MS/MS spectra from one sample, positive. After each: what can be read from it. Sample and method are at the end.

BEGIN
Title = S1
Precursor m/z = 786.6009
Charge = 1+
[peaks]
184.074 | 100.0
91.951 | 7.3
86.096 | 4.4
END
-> PC 36:2, C44H84NO8P, [M+H]+; phosphatidylcholine by its class-specific fragments. RT 18.3 min. Energy setting: 27.5.
Peak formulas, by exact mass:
- 86.096: C5H12N+
- 184.074: C5H15NO4P+

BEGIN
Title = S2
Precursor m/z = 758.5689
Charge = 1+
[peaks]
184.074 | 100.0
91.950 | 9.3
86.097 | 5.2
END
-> Fragments are those of a phosphatidylcholine. Mass fits PC 34:2, C42H80NO8P, as [M+H]+. RT 18.4 min. Energy setting: 27.5.
Peak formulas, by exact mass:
- 86.097: C5H12N+
- 184.074: C5H15NO4P+

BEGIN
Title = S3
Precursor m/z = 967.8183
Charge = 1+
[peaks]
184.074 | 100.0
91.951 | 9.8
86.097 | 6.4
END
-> No confident match or formula. RT 18.4 min. Energy setting: 27.5.

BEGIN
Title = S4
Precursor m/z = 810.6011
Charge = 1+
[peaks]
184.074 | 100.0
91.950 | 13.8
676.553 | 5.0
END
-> Fragments are those of a phosphatidylcholine. Mass fits PC 38:4, C46H84NO8P, as [M+H]+. Sum composition; the individual chains are not resolved. RT 18.5 min. Energy setting: 27.5.
Peak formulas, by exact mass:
- 184.074: C5H15NO4P+

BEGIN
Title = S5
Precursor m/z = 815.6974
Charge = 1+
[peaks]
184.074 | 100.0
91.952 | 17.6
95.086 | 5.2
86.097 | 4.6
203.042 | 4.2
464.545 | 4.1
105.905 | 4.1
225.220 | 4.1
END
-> SM 42:1;O2, C47H95N2O6P, [M+H]+; sphingomyelin by its class-specific fragments. RT 18.7 min. Energy setting: 27.5.
Peak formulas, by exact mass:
- 86.097: C5H12N+
- 95.086: C7H11+
- 184.074: C5H15NO4P+
- 203.042: C3H12N2O6P+
- 225.220: C15H29O+

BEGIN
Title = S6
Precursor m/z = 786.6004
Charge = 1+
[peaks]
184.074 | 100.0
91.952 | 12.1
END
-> Lipid: PC 36:2 (C44H84NO8P, [M+H]+). RT 18.7 min. Energy setting: 27.5.
Peak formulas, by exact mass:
- 184.074: C5H15NO4P+

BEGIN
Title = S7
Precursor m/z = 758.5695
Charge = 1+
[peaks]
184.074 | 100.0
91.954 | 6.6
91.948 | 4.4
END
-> PC 34:2, C42H80NO8P, [M+H]+; phosphatidylcholine by its class-specific fragments. RT 18.7 min. Energy setting: 27.5.
Peak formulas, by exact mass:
- 184.074: C5H15NO4P+

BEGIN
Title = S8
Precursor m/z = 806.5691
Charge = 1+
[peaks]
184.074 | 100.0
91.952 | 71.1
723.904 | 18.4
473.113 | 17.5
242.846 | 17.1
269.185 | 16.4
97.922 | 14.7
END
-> Level 3: PC 38:6 | C46H80NO8P | [M+H]+. RT 18.8 min. Energy setting: 27.5.
Peak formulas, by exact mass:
- 184.074: C5H15NO4P+

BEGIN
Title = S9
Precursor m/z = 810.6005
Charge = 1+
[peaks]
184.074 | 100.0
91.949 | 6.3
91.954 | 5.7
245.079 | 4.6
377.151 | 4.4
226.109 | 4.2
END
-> Fragments are those of a phosphatidylcholine. Mass fits PC 38:4, C46H84NO8P, as [M+H]+. RT 19.0 min. Energy setting: 27.5.
Peak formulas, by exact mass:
- 184.074: C5H15NO4P+
- 226.109: C11H16NO4+
- 245.079: C7H18O7P+
- 377.151: C20H26O5P+

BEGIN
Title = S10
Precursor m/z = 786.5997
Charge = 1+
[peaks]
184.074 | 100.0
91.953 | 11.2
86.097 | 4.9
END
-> [M+H]+ of PC 36:2, C44H84NO8P (rule-based lipid annotation). RT 19.1 min. Energy setting: 27.5.
Peak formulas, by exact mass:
- 86.097: C5H12N+
- 184.074: C5H15NO4P+

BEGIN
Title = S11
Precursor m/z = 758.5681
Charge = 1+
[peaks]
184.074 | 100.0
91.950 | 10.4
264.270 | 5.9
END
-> Lipid: PC 34:2 (C42H80NO8P, [M+H]+). RT 19.1 min. Energy setting: 27.5.
Peak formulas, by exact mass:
- 184.074: C5H15NO4P+
- 264.270: C18H34N+

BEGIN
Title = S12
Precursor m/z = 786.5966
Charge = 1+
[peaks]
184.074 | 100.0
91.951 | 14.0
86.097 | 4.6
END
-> Level 3: PC 36:2 | C44H84NO8P | [M+H]+. RT 19.4 min. Energy setting: 27.5.
Peak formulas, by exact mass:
- 86.097: C5H12N+
- 184.074: C5H15NO4P+

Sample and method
Organism or sample type: Mus musculus
Acquired on: Thermo Q Exactive Orbitrap
Sample: treatment: dimethyl fumarate; medium: high-fat diet; material: blood plasma; diet: HFD; sample source: Plasma; chromatography: Reversed phase; Thermo Acclaim C30 (150 x 2.1mm,3um)
Dataset: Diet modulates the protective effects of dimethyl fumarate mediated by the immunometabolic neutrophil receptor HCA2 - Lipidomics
